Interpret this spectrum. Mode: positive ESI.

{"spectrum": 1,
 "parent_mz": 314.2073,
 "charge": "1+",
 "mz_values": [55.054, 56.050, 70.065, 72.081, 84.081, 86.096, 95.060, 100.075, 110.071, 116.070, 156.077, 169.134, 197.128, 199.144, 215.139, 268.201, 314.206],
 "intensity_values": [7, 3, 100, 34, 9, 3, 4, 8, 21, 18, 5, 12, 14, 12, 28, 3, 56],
 "ion": ["C4H7+", "", "C4H8N+", "C4H10N+", "", "", "", "C5H10NO+", "", "C5H10NO2+", "", "C9H17N2O+", "", "", "C10H19N2O3+", "", "precursor"]}
-> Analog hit: Val-pro-pro | CC(C)C(N)C(=O)N1CCCC1C(=O)N1CCCC1C(=O)O | [M+H]+ | delta +2.0157 | +H2. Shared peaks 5, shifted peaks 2. That gives C15H27N3O4 ([M+H]+). Probably two more hydrogens (a reduced form); the site is not known. The link is tentative. tR 3.6 min.

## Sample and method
Organism or sample type: Mus musculus
Mass spectrometer: Q Exactive
Study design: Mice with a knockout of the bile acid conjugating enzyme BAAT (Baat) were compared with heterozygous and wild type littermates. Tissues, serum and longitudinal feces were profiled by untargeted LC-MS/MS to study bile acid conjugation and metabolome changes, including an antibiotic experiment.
Sample metadata: material: feces; extract: 70% methanol
Title: BAAT knockout mouse metabolome
Keywords: Mouse, bile acid, BAAT
